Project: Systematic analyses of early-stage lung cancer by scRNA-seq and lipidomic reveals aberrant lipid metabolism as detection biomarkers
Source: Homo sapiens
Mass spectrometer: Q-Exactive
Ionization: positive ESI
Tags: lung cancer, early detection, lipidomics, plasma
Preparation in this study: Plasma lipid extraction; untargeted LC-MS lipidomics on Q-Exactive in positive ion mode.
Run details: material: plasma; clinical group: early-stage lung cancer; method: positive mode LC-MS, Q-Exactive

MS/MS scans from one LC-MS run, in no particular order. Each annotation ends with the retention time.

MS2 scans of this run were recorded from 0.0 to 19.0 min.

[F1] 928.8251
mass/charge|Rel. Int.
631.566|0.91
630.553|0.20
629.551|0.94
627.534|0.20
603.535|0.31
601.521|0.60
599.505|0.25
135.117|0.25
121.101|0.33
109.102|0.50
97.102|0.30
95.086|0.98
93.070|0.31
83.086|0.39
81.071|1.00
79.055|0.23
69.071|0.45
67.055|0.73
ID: C59H110NO6+; most likely C59H106O6 as [M+NH4]+. No structure assigned. Observed at 16.76 min.
Peak formulas, by exact mass: m/z 67.055 C5H7+ | m/z 69.071 C5H9+ | m/z 79.055 C6H7+ | m/z 81.071 C6H9+ | m/z 83.086 C6H11+ | m/z 93.070 C7H9+ | m/z 95.086 C7H11+ | m/z 97.102 C7H13+ | m/z 109.102 C8H13+ | m/z 121.101 C9H13+ | m/z 135.117 C10H15+ | m/z 599.505 C39H67O4+ | m/z 601.521 C39H69O4+ | m/z 603.535 C39H71O4+ | m/z 627.534 C41H71O4+ | m/z 629.551 C41H73O4+ | m/z 631.566 C41H75O4+

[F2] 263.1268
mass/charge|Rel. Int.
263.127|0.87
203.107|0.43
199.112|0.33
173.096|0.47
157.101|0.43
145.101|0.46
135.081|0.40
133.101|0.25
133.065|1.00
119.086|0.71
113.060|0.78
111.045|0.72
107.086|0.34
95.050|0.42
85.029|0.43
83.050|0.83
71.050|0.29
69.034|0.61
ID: Composition C15H19O4+; not identified further. Observed at 2.12 min.
Peak formulas, by exact mass: m/z 69.034 C4H5O+ | m/z 71.050 C4H7O+ | m/z 83.050 C5H7O+ | m/z 85.029 C4H5O2+ | m/z 95.050 C6H7O+ | m/z 107.086 C8H11+ | m/z 111.045 C6H7O2+ | m/z 113.060 C6H9O2+ | m/z 119.086 C9H11+ | m/z 133.065 C9H9O+ | m/z 133.101 C10H13+ | m/z 135.081 C9H11O+ | m/z 145.101 C11H13+ | m/z 157.101 C12H13+ | m/z 173.096 C12H13O+ | m/z 199.112 C14H15O+ | m/z 203.107 C13H15O2+ | m/z 263.127 C15H19O4+ precursor

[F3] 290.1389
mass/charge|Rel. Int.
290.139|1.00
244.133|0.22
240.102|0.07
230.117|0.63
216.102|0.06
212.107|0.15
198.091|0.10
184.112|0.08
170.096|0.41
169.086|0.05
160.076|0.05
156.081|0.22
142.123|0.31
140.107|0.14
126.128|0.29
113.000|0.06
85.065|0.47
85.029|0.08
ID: C16H20NO4+; most likely C16H19NO4 as [M+H]+. No structure assigned. Observed at 1.81 min.
Peak formulas, by exact mass: m/z 85.029 C4H5O2+ | m/z 85.065 C5H9O+ | m/z 126.128 C8H16N+ | m/z 140.107 C8H14NO+ | m/z 142.123 C8H16NO+ | m/z 156.081 C11H10N+ | m/z 160.076 C10H10NO+ | m/z 169.086 C9H13O3+ | m/z 170.096 C12H12N+ | m/z 184.112 C13H14N+ | m/z 198.091 C13H12NO+ | m/z 212.107 C14H14NO+ | m/z 216.102 C13H14NO2+ | m/z 230.117 C14H16NO2+ | m/z 240.102 C15H14NO2+ | m/z 244.133 C15H18NO2+ | m/z 290.139 C16H20NO4+ precursor
Possible structures for C16H19NO4 [M+H]+ (probability): dimethyl 4-cyano-4-phenylheptanedioate, COC(=O)CCC(C#N)(CCC(=O)OC)c1ccccc1, p=10% | none of these, p=90%

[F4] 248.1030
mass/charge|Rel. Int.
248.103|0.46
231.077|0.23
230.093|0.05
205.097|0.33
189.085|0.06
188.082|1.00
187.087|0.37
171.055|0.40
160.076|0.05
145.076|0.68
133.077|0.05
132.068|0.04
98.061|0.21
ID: C12H14N3O3+; most likely C12H13N3O3 as [M+H]+. No structure assigned. Observed at 1.76 min.
Peak formulas, by exact mass: m/z 98.061 C5H8NO+ | m/z 133.077 C8H9N2+ | m/z 145.076 C9H9N2+ | m/z 160.076 C10H10NO+ | m/z 171.055 C10H7N2O+ | m/z 187.087 C11H11N2O+ | m/z 188.082 C10H10N3O+ | m/z 205.097 C11H13N2O2+ | m/z 230.093 C12H12N3O2+ | m/z 231.077 C12H11N2O3+ | m/z 248.103 C12H14N3O3+ precursor
Possible structures for C12H13N3O3 [M+H]+ (probability): 3-[2-(carbamoylamino)-1H-indol-3-yl]propanoic acid, NC(=O)Nc1[nH]c2ccccc2c1CCC(=O)O, p=25% | none of these, p=75%

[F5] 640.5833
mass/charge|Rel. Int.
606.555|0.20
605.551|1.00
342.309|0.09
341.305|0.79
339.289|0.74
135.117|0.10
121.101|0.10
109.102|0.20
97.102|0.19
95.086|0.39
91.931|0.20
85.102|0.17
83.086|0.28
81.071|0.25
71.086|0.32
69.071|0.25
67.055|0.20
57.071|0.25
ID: C39H78NO5+; most likely C39H74O5 as [M+NH4]+. No structure assigned. Observed at 14.41 min.
Peak formulas, by exact mass: m/z 57.071 C4H9+ | m/z 67.055 C5H7+ | m/z 69.071 C5H9+ | m/z 71.086 C5H11+ | m/z 81.071 C6H9+ | m/z 83.086 C6H11+ | m/z 85.102 C6H13+ | m/z 95.086 C7H11+ | m/z 97.102 C7H13+ | m/z 109.102 C8H13+ | m/z 121.101 C9H13+ | m/z 135.117 C10H15+ | m/z 339.289 C21H39O3+ | m/z 341.305 C21H41O3+ | m/z 605.551 C39H73O4+

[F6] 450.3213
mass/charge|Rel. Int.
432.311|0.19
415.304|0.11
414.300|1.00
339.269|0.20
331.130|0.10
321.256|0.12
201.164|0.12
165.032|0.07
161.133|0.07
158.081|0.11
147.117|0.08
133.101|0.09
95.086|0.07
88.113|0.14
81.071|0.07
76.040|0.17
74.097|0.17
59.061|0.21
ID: Tentative: Glycoursodeoxycholic acid (C26H43NO5, [M+H]+), CC(CCC(=O)NCC(=O)O)C1CCC2C3C(O)CC4CC(O)CCC4(C)C3CCC12C, or a close isomer. The isomer glycodeoxycholic acid (CC(CCC(=O)NCC(=O)O)C1CCC2C3CCC4CC(O)CCC4(C)C3CC(O)C12C) fits about as well. Observed at 2.05 min.
Peak formulas, by exact mass: m/z 76.040 C2H6NO2+ | m/z 81.071 C6H9+ | m/z 95.086 C7H11+ | m/z 133.101 C10H13+ | m/z 147.117 C11H15+ | m/z 158.081 C7H12NO3+ | m/z 161.133 C12H17+ | m/z 201.164 C15H21+ | m/z 321.256 C24H33+ | m/z 339.269 C24H35O+ | m/z 414.300 C26H40NO3+ | m/z 432.311 C26H42NO4+

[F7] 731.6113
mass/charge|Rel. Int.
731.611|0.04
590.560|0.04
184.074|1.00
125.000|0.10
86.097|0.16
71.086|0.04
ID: Composition C41H84N2O6P+; not identified further. Observed at 13.62 min.
Peak formulas, by exact mass: m/z 71.086 C5H11+ | m/z 86.097 C5H12N+ | m/z 184.074 C5H15NO4P+ | m/z 731.611 C41H84N2O6P+ precursor

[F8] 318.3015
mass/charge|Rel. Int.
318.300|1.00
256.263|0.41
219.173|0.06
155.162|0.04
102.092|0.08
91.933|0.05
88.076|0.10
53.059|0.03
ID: Composition C18H40NO3+; not identified further. Observed at 3.97 min.
Peak formulas, by exact mass: m/z 88.076 C4H10NO+ | m/z 102.092 C5H12NO+ | m/z 256.263 C16H34NO+ | m/z 318.300 C18H40NO3+ precursor

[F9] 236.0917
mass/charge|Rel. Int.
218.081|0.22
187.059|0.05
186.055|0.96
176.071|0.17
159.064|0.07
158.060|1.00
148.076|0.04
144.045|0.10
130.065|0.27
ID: C12H14NO4+; most likely C12H13NO4 as [M+H]+. No structure assigned. Observed at 1.72 min.
Peak formulas, by exact mass: m/z 130.065 C9H8N+ | m/z 144.045 C9H6NO+ | m/z 148.076 C9H10NO+ | m/z 158.060 C10H8NO+ | m/z 176.071 C10H10NO2+ | m/z 186.055 C11H8NO2+ | m/z 218.081 C12H12NO3+

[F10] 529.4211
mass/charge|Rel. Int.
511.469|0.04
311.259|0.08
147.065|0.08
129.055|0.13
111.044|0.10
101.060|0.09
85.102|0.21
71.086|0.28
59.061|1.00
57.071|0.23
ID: Composition C29H57N2O6+; not identified further. Another ion of the same compound would help confirm this. Observed at 8.74 min.
Peak formulas, by exact mass: m/z 57.071 C4H9+ | m/z 59.061 C2H7N2+ | m/z 71.086 C5H11+ | m/z 85.102 C6H13+ | m/z 101.060 C5H9O2+ | m/z 111.044 C6H7O2+ | m/z 129.055 C6H9O3+ | m/z 147.065 C6H11O4+ | m/z 311.259 C19H35O3+

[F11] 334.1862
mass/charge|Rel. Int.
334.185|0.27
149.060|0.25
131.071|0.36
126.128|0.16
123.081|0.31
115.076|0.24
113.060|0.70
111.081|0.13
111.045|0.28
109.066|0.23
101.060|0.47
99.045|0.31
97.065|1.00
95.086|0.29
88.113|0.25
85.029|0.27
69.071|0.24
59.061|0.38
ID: Composition C15H28NO7+; not identified further. Observed at 1.88 min.
Peak formulas, by exact mass: m/z 69.071 C5H9+ | m/z 85.029 C4H5O2+ | m/z 95.086 C7H11+ | m/z 97.065 C6H9O+ | m/z 99.045 C5H7O2+ | m/z 101.060 C5H9O2+ | m/z 109.066 C7H9O+ | m/z 111.045 C6H7O2+ | m/z 111.081 C7H11O+ | m/z 113.060 C6H9O2+ | m/z 115.076 C6H11O2+ | m/z 123.081 C8H11O+ | m/z 131.071 C6H11O3+ | m/z 149.060 C9H9O2+ | m/z 334.185 C15H28NO7+ precursor

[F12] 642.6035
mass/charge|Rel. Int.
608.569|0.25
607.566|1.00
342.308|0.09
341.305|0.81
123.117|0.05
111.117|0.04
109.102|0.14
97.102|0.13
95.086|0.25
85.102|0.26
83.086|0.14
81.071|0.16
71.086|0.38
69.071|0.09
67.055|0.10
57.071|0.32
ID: Composition C39H80NO5+; not identified further. Class: Glycerolipids. Observed at 14.81 min.
Peak formulas, by exact mass: m/z 57.071 C4H9+ | m/z 67.055 C5H7+ | m/z 69.071 C5H9+ | m/z 71.086 C5H11+ | m/z 81.071 C6H9+ | m/z 83.086 C6H11+ | m/z 85.102 C6H13+ | m/z 95.086 C7H11+ | m/z 97.102 C7H13+ | m/z 109.102 C8H13+ | m/z 111.117 C8H15+ | m/z 123.117 C9H15+ | m/z 341.305 C21H41O3+ | m/z 607.566 C39H75O4+

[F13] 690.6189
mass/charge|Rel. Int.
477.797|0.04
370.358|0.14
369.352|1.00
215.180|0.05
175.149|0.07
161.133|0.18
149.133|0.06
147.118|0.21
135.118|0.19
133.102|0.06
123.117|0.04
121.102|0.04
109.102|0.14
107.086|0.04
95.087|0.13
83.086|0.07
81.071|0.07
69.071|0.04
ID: Composition C45H81NNaO2+; not identified further. Another ion of the same compound would help confirm this. Observed at 17.32 min.
Peak formulas, by exact mass: m/z 69.071 C5H9+ | m/z 81.071 C6H9+ | m/z 83.086 C6H11+ | m/z 95.087 C7H11+ | m/z 107.086 C8H11+ | m/z 109.102 C8H13+ | m/z 121.102 C9H13+ | m/z 123.117 C9H15+ | m/z 133.102 C10H13+ | m/z 135.118 C10H15+ | m/z 147.118 C11H15+ | m/z 149.133 C11H17+ | m/z 161.133 C12H17+ | m/z 175.149 C13H19+ | m/z 215.180 C16H23+

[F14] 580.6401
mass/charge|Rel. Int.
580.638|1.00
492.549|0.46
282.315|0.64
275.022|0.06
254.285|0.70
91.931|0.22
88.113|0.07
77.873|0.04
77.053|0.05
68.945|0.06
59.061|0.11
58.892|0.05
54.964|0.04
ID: Composition C39H82NO+; not identified further. Class: Organonitrogen compounds. Observed at 17.87 min.
Peak formulas, by exact mass: m/z 88.113 C5H14N+ | m/z 254.285 C17H36N+ | m/z 282.315 C19H40N+ | m/z 492.549 C34H70N+ | m/z 580.638 C39H82NO+ precursor

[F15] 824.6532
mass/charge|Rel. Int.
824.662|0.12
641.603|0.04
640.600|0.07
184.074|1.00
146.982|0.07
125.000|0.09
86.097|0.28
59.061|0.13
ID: C48H91NO7P+; most likely C48H90NO7P as [M+H]+. No structure assigned. Observed at 14.29 min.
Peak formulas, by exact mass: m/z 86.097 C5H12N+ | m/z 125.000 C2H6O4P+ | m/z 184.074 C5H15NO4P+ | m/z 824.662 C48H91NO7P+ precursor

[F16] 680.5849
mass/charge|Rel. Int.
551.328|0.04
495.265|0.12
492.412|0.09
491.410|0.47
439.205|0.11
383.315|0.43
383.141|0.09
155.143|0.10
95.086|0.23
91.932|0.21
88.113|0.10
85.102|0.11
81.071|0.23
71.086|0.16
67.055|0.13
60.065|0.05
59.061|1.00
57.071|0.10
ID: [M+NH4]+ of TG 38:2, C41H74O6 (rule-based lipid annotation). Observed at 14.16 min.
Peak formulas, by exact mass: m/z 57.071 C4H9+ | m/z 67.055 C5H7+ | m/z 71.086 C5H11+ | m/z 81.071 C6H9+ | m/z 85.102 C6H13+ | m/z 88.113 C5H14N+ | m/z 95.086 C7H11+ | m/z 155.143 C10H19O+ | m/z 383.315 C23H43O4+ | m/z 491.410 C31H55O4+

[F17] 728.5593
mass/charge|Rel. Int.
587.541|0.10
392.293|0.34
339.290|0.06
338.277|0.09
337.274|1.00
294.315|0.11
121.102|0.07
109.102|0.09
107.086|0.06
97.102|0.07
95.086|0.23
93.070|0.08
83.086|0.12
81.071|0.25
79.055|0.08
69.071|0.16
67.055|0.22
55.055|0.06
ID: C41H79NO7P+; most likely C41H78NO7P as [M+H]+. No structure assigned. Class: Glycerophospholipids. Observed at 13.51 min.
Peak formulas, by exact mass: m/z 55.055 C4H7+ | m/z 67.055 C5H7+ | m/z 69.071 C5H9+ | m/z 79.055 C6H7+ | m/z 81.071 C6H9+ | m/z 83.086 C6H11+ | m/z 93.070 C7H9+ | m/z 95.086 C7H11+ | m/z 97.102 C7H13+ | m/z 107.086 C8H11+ | m/z 109.102 C8H13+ | m/z 121.102 C9H13+ | m/z 294.315 C20H40N+ | m/z 337.274 C21H37O3+ | m/z 339.290 C21H39O3+ | m/z 392.293 C20H43NO4P+ | m/z 587.541 C39H71O3+

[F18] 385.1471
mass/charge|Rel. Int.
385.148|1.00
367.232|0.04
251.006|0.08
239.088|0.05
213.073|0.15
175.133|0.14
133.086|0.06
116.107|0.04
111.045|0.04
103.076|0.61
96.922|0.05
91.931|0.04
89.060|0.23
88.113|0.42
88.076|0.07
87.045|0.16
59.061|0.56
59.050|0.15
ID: C16H26NaO9+; most likely C16H26O9 as [M+Na]+. No structure assigned. Observed at 1.72 min.
Peak formulas, by exact mass: m/z 59.050 C3H7O+ | m/z 87.045 C4H7O2+ | m/z 89.060 C4H9O2+ | m/z 103.076 C5H11O2+ | m/z 111.045 C6H7O2+ | m/z 133.086 C6H13O3+ | m/z 175.133 C9H19O3+ | m/z 213.073 C8H14NaO5+ | m/z 239.088 C10H16NaO5+ | m/z 385.148 C16H26NaO9+ precursor
Possible structures for C16H26O9 [M+Na]+ (probability): O=C(O)CCCCC(=O)OCCOC(=O)CCCCC(=O)OCCO (in silico), p=10% | none of these, p=90%
